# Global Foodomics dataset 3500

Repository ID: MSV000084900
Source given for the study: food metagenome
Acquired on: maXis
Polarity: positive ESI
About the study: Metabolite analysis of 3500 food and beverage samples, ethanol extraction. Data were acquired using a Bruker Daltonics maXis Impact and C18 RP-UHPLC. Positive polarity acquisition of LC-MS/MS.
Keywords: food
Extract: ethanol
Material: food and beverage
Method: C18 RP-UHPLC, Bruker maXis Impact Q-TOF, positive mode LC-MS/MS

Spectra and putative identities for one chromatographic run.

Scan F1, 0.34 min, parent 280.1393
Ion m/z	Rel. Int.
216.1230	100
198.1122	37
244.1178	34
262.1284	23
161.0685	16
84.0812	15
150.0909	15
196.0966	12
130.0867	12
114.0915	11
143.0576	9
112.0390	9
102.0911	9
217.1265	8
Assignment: Level 3: related to the [M+H]+ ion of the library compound, CC(C)(C)C(N)C(=O)OCC(=O)C(O)C(O)C(O)CO, with -CH2 (-14.0157 Da). (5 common, 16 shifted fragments) Formula C11H21NO7, [M+H]+. The link is tentative.
Peaks:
- 84.0812 C5H10N+
- 102.0911 C5H12NO+
- 114.0915 C6H12NO+
- 130.0867 C6H12NO2+
- 150.0909 C9H12NO+
- 196.0966 C10H14NO3+ (loss of CH8O4)
- 198.1122 C10H16NO3+ (loss of CH6O4)
- 216.1230 C10H18NO4+ (loss of CH2O2 + H2O)
- 244.1178 C11H18NO5+ (loss of 2 H2O)
- 262.1284 C11H20NO6+ (loss of H2O)

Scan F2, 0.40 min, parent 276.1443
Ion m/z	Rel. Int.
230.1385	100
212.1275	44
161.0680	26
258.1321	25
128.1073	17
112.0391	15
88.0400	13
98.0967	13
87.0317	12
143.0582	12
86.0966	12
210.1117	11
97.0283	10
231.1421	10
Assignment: The ion is C12H22NO6+. Class: Carboxylic acids and derivatives. Estimated probability 1.00.
Peaks:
- 86.0966 C5H12N+
- 88.0400 C3H6NO2+
- 97.0283 C5H5O2+
- 98.0967 C6H12N+
- 112.0391 C5H6NO2+
- 128.1073 C7H14NO+
- 210.1117 C11H16NO3+ (loss of CH6O3)
- 212.1275 C11H18NO3+ (loss of CH2O2 + H2O)
- 230.1385 C11H20NO4+ (loss of CH2O2)

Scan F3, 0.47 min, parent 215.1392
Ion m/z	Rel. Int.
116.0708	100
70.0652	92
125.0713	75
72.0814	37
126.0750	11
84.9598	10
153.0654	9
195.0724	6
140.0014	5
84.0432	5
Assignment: Likely formula C10H18N2O3 ([M+H]+, ion C10H19N2O3+). Class: Carboxylic acids and derivatives. Estimated probability 0.99.
Peaks:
- 70.0652 C4H8N+
- 72.0814 C4H10N+
- 116.0708 C5H10NO2+ (loss of C5H9NO)
- 125.0713 C6H9N2O+ (loss of C4H10O2)
- 153.0654 C7H9N2O2+ (loss of C3H10O)

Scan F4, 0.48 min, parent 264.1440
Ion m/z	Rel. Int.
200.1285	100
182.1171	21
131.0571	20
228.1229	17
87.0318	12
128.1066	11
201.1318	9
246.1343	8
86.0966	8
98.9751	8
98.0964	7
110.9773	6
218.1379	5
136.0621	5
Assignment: Likely formula C11H21NO6 ([M+H]+, ion C11H22NO6+). Class: Carboxylic acids and derivatives. Estimated probability 0.98.
Peaks:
- 86.0966 C5H12N+
- 98.0964 C6H12N+
- 128.1066 C7H14NO+
- 182.1171 C10H16NO2+ (loss of CH6O4)
- 200.1285 C10H18NO3+ (loss of CH2O2 + H2O)
- 218.1379 C10H20NO4+ (loss of CH2O2)
- 228.1229 C11H18NO4+ (loss of 2 H2O)
- 246.1343 C11H20NO5+ (loss of H2O)
Chance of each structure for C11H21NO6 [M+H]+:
- 19% CC(C)CC(NCC(=O)C(O)C(O)CO)C(=O)O
- 16% CC(C)CC(NCC1(O)OCC(O)C1O)C(=O)O (in silico)
- 65% something else

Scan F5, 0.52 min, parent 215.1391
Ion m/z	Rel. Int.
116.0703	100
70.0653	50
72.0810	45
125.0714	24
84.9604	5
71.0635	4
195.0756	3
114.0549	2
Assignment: Likely formula C10H18N2O3 ([M+H]+, ion C10H19N2O3+). Class: Carboxylic acids and derivatives. Estimated probability 1.00.
Peaks:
- 70.0653 C4H8N+
- 72.0810 C4H10N+
- 116.0703 C5H10NO2+ (loss of C5H9NO)
- 125.0714 C6H9N2O+ (loss of C4H10O2)

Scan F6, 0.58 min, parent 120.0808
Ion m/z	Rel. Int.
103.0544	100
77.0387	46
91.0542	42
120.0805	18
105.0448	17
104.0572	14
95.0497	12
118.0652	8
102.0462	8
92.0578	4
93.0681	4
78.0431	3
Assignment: The ion is C8H10N+. Estimated probability 1.00.
Peaks:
- 77.0387 C6H5+ (loss of C2H5N)
- 91.0542 C7H7+ (loss of CH3N)
- 103.0544 C8H7+ (loss of NH3)
- 120.0805 C8H10N+ (precursor)

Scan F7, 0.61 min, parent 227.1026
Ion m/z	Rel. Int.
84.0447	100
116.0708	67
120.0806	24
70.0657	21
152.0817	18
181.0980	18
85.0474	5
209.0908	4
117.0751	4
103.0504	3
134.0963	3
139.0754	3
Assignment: Tentative: PyroGlu-Pro (C10H14N2O4, [M+H]+), N1(C(=O)C2CCC(=O)N2)CCCC1C(=O)O, or a close isomer.
Peaks:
- 70.0657 C4H8N+
- 84.0447 C4H6NO+
- 116.0708 C5H10NO2+
- 181.0980 C9H13N2O2+ (loss of CH2O2)

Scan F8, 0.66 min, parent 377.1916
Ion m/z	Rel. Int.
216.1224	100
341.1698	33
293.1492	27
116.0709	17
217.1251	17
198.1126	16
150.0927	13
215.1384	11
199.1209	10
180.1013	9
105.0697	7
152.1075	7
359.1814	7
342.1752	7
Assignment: Likely formula C16H28N2O8 ([M+H]+, ion C16H29N2O8+). Class: Carboxylic acids and derivatives. Estimated probability 0.98.
Peaks:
- 105.0697 C8H9+
- 116.0709 C5H10NO2+
- 152.1075 C9H14NO+
- 180.1013 C10H14NO2+
- 198.1126 C10H16NO3+
- 215.1384 C10H19N2O3+
- 216.1224 C10H18NO4+
- 293.1492 C15H21N2O4+ (loss of CH8O4)
- 341.1698 C16H25N2O6+ (loss of 2 H2O)
- 359.1814 C16H27N2O7+ (loss of H2O)
Chance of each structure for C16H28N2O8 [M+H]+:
- 14% CC(C)C(NCC(=O)C(O)C(O)C(O)CO)C(=O)N1CCCC1C(=O)O (in silico)
- 86% something else

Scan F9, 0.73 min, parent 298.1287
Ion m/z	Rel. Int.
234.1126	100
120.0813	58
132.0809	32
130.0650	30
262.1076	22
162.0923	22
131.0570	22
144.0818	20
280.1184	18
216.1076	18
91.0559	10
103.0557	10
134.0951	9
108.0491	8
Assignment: Likely formula C14H19NO6 ([M+H]+, ion C14H20NO6+). Class: Carboxylic acids and derivatives. Estimated probability 0.96.
Peaks:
- 120.0813 C8H10N+
- 130.0650 C9H8N+
- 132.0809 C9H10N+
- 234.1126 C13H16NO3+ (loss of CH2O2 + H2O)
- 262.1076 C14H16NO4+ (loss of 2 H2O)
- 280.1184 C14H18NO5+ (loss of H2O)
Chance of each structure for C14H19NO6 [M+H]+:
- 28% O=C(O)C(Cc1ccccc1)NCC1(O)OCC(O)C1O
- 5% O=CC(NC(Cc1ccccc1)C(=O)O)C(O)C(O)CO (in silico)
- 3% O=C(O)C(Cc1ccccc1)N=CC(O)C(O)C(O)CO (in silico)
- 64% something else

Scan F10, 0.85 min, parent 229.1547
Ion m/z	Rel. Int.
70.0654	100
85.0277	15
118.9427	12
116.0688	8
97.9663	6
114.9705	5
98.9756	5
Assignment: The ion is C11H21N2O3+. Estimated probability 0.98.
Peaks:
- 70.0654 C4H8N+
- 85.0277 C4H5O2+

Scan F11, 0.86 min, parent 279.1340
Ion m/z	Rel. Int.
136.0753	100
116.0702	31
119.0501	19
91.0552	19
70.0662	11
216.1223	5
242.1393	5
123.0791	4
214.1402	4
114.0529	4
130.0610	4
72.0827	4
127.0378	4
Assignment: tyrosyl-proline, C14H18N2O4, [M+H]+, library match (level 2). SMILES NC(Cc1ccc(O)cc1)C(=O)N1CCCC1C(=O)O.
Peaks:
- 116.0702 C5H10NO2+ (piece *N1CCCC1C(=O)O)
- 119.0501 C8H7O+
- 136.0753 C8H10NO+ tyrosine immonium

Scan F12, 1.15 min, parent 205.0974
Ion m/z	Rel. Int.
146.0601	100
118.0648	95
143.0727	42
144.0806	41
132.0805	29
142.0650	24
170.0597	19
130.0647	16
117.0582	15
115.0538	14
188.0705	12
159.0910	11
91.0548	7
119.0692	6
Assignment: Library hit: Tryptophan; C11H12N2O2; [M+H]+; NC(Cc1c[nH]c2ccccc12)C(=O)O. Stereochemistry is not determined.
Peaks:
- 91.0548 C7H7+
- 115.0538 C9H7+ (loss of C2H6N2O2)
- 117.0582 C8H7N+•
- 118.0648 C8H8N+ (piece *c1c[nH]c2ccccc12)
- 130.0647 C9H8N+ indolylmethyl (quinolinium)
- 132.0805 C9H10N+ (piece *Cc1c[nH]c2ccccc12)
- 142.0650 C10H8N+ (loss of CH5NO2)
- 143.0727 C10H9N+•
- 144.0806 C10H10N+ (loss of CH3NO2)
- 146.0601 C9H8NO+ (loss of C2H5NO)
- 159.0910 C10H11N2+ tryptophan immonium
- 170.0597 C11H8NO+ (loss of H2O + NH3)
- 188.0705 C11H10NO2+ (loss of NH3)

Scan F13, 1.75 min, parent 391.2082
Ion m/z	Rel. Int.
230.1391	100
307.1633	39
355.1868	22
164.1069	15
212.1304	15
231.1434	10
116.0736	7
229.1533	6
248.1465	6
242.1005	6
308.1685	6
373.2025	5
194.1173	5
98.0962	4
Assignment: Likely formula C17H30N2O8 ([M+H]+, ion C17H31N2O8+). Class: Carboxylic acids and derivatives. Estimated probability 0.94.
Peaks:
- 98.0962 C6H12N+
- 164.1069 C10H14NO+
- 194.1173 C11H16NO2+
- 212.1304 C14H16N2+•
- 230.1391 C11H20NO4+
- 355.1868 C17H27N2O6+ (loss of 2 H2O)
Chance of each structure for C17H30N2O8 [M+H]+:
- 17% CC(C)CC(NCC(=O)C(O)C(O)C(O)CO)C(=O)N1CCCC1C(=O)O (in silico)
- 3% CCC(C)C(NCC(=O)C(O)C(O)C(O)CO)C(=O)N1CCCC1C(=O)O (in silico)
- 80% something else

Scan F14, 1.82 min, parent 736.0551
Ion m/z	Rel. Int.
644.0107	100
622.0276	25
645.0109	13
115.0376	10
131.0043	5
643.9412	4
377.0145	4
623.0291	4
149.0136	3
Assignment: No annotation.

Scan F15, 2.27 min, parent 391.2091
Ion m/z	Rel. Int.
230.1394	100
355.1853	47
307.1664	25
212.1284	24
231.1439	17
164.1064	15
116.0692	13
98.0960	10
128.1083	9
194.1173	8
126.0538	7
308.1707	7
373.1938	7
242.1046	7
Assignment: Likely formula C17H30N2O8 ([M+H]+, ion C17H31N2O8+). Class: Carboxylic acids and derivatives. Estimated probability 0.93.
Peaks:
- 98.0960 C6H12N+
- 164.1064 C10H14NO+
- 194.1173 C11H16NO2+
- 212.1284 C11H18NO3+
- 230.1394 C11H20NO4+
- 355.1853 C17H27N2O6+ (loss of 2 H2O)
Chance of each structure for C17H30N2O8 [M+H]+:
- 17% CC(C)CC(NCC(=O)C(O)C(O)C(O)CO)C(=O)N1CCCC1C(=O)O (in silico)
- 3% CCC(C)C(NCC(=O)C(O)C(O)C(O)CO)C(=O)N1CCCC1C(=O)O (in silico)
- 80% something else

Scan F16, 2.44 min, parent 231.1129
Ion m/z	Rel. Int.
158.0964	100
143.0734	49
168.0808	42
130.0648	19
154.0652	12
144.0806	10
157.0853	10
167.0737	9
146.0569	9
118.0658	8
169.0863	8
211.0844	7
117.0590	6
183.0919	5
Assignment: Level 2: Tetrahydroharman-3-carboxylic acid | C13H14N2O2 | [M+H]+ | CC1NC(C(=O)O)Cc2c1[nH]c1ccccc21 Isomers are not excluded. Belongs to Harmala alkaloids.
Peaks:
- 118.0658 C8H8N+
- 130.0648 C9H8N+ indolylmethyl (quinolinium)
- 143.0734 C10H9N+•
- 144.0806 C10H10N+ (loss of C3H5NO2)
- 154.0652 C11H8N+ (loss of C2H7NO2)
- 158.0964 C11H12N+ (loss of C2H3NO2)
- 168.0808 C12H10N+ (loss of CH5NO2)

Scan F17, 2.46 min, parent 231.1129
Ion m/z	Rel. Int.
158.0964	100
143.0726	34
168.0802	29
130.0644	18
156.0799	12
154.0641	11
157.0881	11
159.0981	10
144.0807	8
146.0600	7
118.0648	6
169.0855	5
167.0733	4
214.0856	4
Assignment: C13H14N2O2, seen as [M+H]+. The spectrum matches Tetrahydroharman-3-carboxylic acid, CC1NC(C(=O)O)Cc2c1[nH]c1ccccc21 (MSI level 2). Stereochemistry is not determined.
Peaks:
- 118.0648 C8H8N+
- 130.0644 C9H8N+ indolylmethyl (quinolinium)
- 143.0726 C10H9N+•
- 144.0807 C10H10N+ (loss of C3H5NO2)
- 146.0600 C9H8NO+ (loss of C4H7NO)
- 154.0641 C11H8N+ (loss of C2H7NO2)
- 156.0799 C11H10N+ (loss of C2H5NO2)
- 157.0881 C11H11N+•
- 158.0964 C11H12N+ (loss of C2H3NO2)
- 168.0802 C12H10N+ (loss of CH5NO2)
- 214.0856 C13H12NO2+ (loss of NH3)

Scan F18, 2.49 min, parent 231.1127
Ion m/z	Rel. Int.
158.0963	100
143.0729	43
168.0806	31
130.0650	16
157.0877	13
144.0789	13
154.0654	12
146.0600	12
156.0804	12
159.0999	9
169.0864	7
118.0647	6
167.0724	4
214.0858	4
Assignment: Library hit: Tetrahydroharman-3-carboxylic acid; C13H14N2O2; [M+H]+; CC1NC(C(=O)O)Cc2c1[nH]c1ccccc21. Stereochemistry is not determined.
Peaks:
- 118.0647 C8H8N+
- 130.0650 C9H8N+ indolylmethyl (quinolinium)
- 143.0729 C10H9N+•
- 146.0600 C9H8NO+ (loss of C4H7NO)
- 154.0654 C11H8N+ (loss of C2H7NO2)
- 156.0804 C11H10N+ (loss of C2H5NO2)
- 157.0877 C11H11N+•
- 158.0963 C11H12N+ (loss of C2H3NO2)
- 168.0806 C12H10N+ (loss of CH5NO2)
- 214.0858 C13H12NO2+ (loss of NH3)

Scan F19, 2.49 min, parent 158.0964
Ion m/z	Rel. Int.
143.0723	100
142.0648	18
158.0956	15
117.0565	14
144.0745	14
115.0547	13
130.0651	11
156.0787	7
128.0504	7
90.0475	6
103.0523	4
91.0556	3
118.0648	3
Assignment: The ion is C11H12N+. Possibly formed in the source. Estimated probability 1.00.
Peaks:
- 115.0547 C9H7+ (loss of C2H5N)
- 117.0565 C8H7N+•
- 128.0504 C9H6N+ (loss of C2H6)
- 130.0651 C9H8N+ (loss of C2H4)
- 142.0648 C10H8N+ (loss of CH4)
- 143.0723 C10H9N+•
- 158.0956 C11H12N+ (precursor)

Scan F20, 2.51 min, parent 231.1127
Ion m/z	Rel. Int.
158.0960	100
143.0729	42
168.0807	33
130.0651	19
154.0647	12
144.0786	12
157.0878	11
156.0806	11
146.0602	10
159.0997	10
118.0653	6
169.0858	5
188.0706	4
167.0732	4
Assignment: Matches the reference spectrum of Tetrahydroharman-3-carboxylic acid. Formula C13H14N2O2, ion [M+H]+, structure CC1NC(C(=O)O)Cc2c1[nH]c1ccccc21.
Peaks:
- 118.0653 C8H8N+
- 130.0651 C9H8N+ indolylmethyl (quinolinium)
- 143.0729 C10H9N+•
- 146.0602 C9H8NO+ (loss of C4H7NO)
- 154.0647 C11H8N+ (loss of C2H7NO2)
- 156.0806 C11H10N+ (loss of C2H5NO2)
- 157.0878 C11H11N+•
- 158.0960 C11H12N+ (loss of C2H3NO2)
- 168.0807 C12H10N+ (loss of CH5NO2)
- 188.0706 C11H10NO2+ (loss of C2H5N)

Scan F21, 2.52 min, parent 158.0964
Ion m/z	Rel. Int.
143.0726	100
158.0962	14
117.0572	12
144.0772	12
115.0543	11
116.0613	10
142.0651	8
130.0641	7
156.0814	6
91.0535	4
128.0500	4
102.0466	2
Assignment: The ion is C11H12N+. Possibly formed in the source. Estimated probability 1.00.
Peaks:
- 91.0535 C7H7+ (loss of C4H5N)
- 115.0543 C9H7+ (loss of C2H5N)
- 117.0572 C8H7N+•
- 130.0641 C9H8N+ (loss of C2H4)
- 142.0651 C10H8N+ (loss of CH4)
- 143.0726 C10H9N+•
- 158.0962 C11H12N+ (precursor)

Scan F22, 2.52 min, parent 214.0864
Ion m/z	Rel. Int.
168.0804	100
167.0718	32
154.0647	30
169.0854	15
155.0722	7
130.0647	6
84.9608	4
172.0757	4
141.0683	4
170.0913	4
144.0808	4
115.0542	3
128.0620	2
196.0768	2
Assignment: Likely formula C13H11NO2 ([M+H]+, ion C13H12NO2+). Estimated probability 0.95.
Peaks:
- 130.0647 C9H8N+ (loss of C4H4O2)
- 154.0647 C11H8N+ (loss of C2H4O2)
- 168.0804 C12H10N+ (loss of CH2O2)
- 172.0757 C11H10NO+ (loss of C2H2O)
Chance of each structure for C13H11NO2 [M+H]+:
- 6% 5-(1H-indol-3-yl)penta-2,4-dienoic acid, O=C(O)C=CC=Cc1c[nH]c2ccccc12
- 5% 2-(3H-pyrrolo[1,2-a]indol-3-yl)acetic acid, O=C(O)CC1C=Cn2c1cc1ccccc12
- 89% something else

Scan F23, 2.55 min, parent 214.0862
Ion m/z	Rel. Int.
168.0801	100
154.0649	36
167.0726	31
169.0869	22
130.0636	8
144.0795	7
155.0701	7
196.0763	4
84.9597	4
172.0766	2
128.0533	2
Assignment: Likely formula C13H11NO2 ([M+H]+, ion C13H12NO2+). Estimated probability 0.95.
Peaks:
- 154.0649 C11H8N+ (loss of C2H4O2)
- 167.0726 C12H9N+•
- 168.0801 C12H10N+ (loss of CH2O2)
Chance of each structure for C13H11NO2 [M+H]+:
- 6% 5-(1H-indol-3-yl)penta-2,4-dienoic acid, O=C(O)C=CC=Cc1c[nH]c2ccccc12
- 5% 2-(3H-pyrrolo[1,2-a]indol-3-yl)acetic acid, O=C(O)CC1C=Cn2c1cc1ccccc12
- 89% something else

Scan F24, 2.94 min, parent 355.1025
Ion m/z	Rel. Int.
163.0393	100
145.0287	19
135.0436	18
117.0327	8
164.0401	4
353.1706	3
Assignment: Level 2: Chlorogenic Acid | C16H18O9 | [M+H]+ | O=C(C=Cc1ccc(O)c(O)c1)OC1CC(O)(C(=O)O)CC(O)C1O The isomer Cryptochlorogenic acid (O=C(C=Cc1ccc(O)c(O)c1)OC1C(O)CC(O)(C(=O)O)CC1O) fits about as well.
Peaks:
- 117.0327 C8H5O+
- 135.0436 C8H7O2+
- 145.0287 C9H5O2+
- 163.0393 C9H7O3+

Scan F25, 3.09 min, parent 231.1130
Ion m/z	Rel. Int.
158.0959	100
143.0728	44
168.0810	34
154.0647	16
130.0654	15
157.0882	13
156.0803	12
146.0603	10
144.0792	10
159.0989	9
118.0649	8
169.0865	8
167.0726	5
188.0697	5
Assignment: C13H14N2O2, seen as [M+H]+. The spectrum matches Tetrahydroharman-3-carboxylic acid, CC1NC(C(=O)O)Cc2c1[nH]c1ccccc21 (MSI level 2). Class: Alkaloids and derivatives / Harmala alkaloids.
Peaks:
- 118.0649 C8H8N+
- 130.0654 C9H8N+ indolylmethyl (quinolinium)
- 143.0728 C10H9N+•
- 146.0603 C9H8NO+ (loss of C4H7NO)
- 154.0647 C11H8N+ (loss of C2H7NO2)
- 156.0803 C11H10N+ (loss of C2H5NO2)
- 157.0882 C11H11N+•
- 158.0959 C11H12N+ (loss of C2H3NO2)
- 168.0810 C12H10N+ (loss of CH5NO2)
- 188.0697 C11H10NO2+ (loss of C2H5N)

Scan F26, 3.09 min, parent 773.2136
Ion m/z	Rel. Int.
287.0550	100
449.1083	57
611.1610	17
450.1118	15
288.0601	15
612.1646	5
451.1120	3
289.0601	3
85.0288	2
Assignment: The ion is C33H41O21+. Estimated probability 1.00.
Peaks:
- 287.0550 C15H11O6+
- 449.1083 C21H21O11+
- 611.1610 C27H31O16+

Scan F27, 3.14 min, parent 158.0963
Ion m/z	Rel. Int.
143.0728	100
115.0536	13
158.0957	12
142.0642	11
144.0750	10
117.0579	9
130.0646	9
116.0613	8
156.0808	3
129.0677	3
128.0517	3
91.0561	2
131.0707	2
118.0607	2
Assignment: The ion is C11H12N+. Possibly formed in the source. Estimated probability 1.00.
Peaks:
- 115.0536 C9H7+ (loss of C2H5N)
- 130.0646 C9H8N+ (loss of C2H4)
- 142.0642 C10H8N+ (loss of CH4)
- 143.0728 C10H9N+•
- 158.0957 C11H12N+ (precursor)

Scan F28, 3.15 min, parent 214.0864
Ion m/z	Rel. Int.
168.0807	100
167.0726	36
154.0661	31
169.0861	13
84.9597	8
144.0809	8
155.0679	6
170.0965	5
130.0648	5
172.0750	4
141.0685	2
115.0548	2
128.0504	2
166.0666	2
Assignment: Likely formula C13H11NO2 ([M+H]+, ion C13H12NO2+). Estimated probability 0.95.
Peaks:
- 130.0648 C9H8N+ (loss of C4H4O2)
- 144.0809 C10H10N+ (loss of C3H2O2)
- 167.0726 C12H9N+•
- 168.0807 C12H10N+ (loss of CH2O2)
- 170.0965 C12H12N+ (loss of CO2)
- 172.0750 C11H10NO+ (loss of C2H2O)
Chance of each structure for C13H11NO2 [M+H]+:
- 6% 5-(1H-indol-3-yl)penta-2,4-dienoic acid, O=C(O)C=CC=Cc1c[nH]c2ccccc12
- 5% 2-(3H-pyrrolo[1,2-a]indol-3-yl)acetic acid, O=C(O)CC1C=Cn2c1cc1ccccc12
- 89% something else

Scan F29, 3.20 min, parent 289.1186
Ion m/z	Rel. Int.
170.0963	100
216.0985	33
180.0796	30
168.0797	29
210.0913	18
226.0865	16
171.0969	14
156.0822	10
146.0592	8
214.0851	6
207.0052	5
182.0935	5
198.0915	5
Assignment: Likely formula C15H16N2O4 ([M+H]+, ion C15H17N2O4+). Estimated probability 0.97.
Peaks:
- 146.0592 C9H8NO+
- 168.0797 C12H10N+
- 170.0963 C12H12N+
- 198.0915 C13H12NO+ (loss of C2H5NO3)
- 210.0913 C14H12NO+ (loss of CH5NO3)
- 214.0851 C13H12NO2+ (loss of C2H5NO2)
- 226.0865 C14H12NO2+ (loss of CH5NO2)
Chance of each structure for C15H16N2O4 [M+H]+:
- 49% O=C(O)CCC1NC(C(=O)O)Cc2c1[nH]c1ccccc21
- 9% O=C(O)CCC1(C(=O)O)NCCc2c1[nH]c1ccccc21
- 42% something else

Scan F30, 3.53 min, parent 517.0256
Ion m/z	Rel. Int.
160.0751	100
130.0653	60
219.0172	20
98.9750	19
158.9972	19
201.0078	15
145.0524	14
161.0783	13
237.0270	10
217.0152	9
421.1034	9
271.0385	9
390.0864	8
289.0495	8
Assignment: Unknown.

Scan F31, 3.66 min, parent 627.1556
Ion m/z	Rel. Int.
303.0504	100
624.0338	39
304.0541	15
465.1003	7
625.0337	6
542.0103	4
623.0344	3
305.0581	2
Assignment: The ion is C27H31O17+. Class: Flavonoids. Estimated probability 0.99.
Peaks:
- 303.0504 C15H11O7+
Chance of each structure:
- 18% Delphinidin 3,5-diglucoside, OCC1OC(Oc2cc3c(OC4OC(CO)C(O)C(O)C4O)cc(O)cc3[o+]c2-c2cc(O)c(O)c(O)c2)C(O)C(O)C1O as [M]+
- 8% q-Gal-glu, O=c1c(OC2OC(CO)C(O)C(O)C2O)c(-c2ccc(O)c(O)c2)oc2cc(OC3OC(CO)C(O)C(O)C3O)cc(O)c12 as [M+H]+
- 74% something else

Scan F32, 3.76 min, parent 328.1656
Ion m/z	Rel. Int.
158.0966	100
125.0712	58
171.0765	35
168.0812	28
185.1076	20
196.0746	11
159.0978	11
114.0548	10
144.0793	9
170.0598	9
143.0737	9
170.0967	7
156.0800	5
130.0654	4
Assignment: Likely formula C18H21N3O3 ([M+H]+, ion C18H22N3O3+). Class: Harmala alkaloids. Estimated probability 1.00.
Peaks:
- 114.0548 C5H8NO2+
- 125.0712 C6H9N2O+
- 130.0654 C9H8N+
- 156.0800 C11H10N+
- 158.0966 C11H12N+
- 168.0812 C12H10N+
- 170.0598 C11H8NO+
- 170.0967 C12H12N+
- 171.0765 C7H11N2O3+
- 185.1076 C12H13N2+
Chance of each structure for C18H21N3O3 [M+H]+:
- 17% CC1NC(C(=O)N2CCCC2C(=O)O)Cc2c1[nH]c1ccccc21 (in silico)
- 83% something else

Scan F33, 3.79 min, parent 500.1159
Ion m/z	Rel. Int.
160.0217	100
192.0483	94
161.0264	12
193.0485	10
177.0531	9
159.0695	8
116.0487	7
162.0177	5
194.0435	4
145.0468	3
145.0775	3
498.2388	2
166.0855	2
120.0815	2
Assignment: Formula only (level 4): ion C21H19FN7O5S+; adduct uncertain.
Peaks:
- 116.0487 C8H6N+
- 159.0695 C5H11N4S+
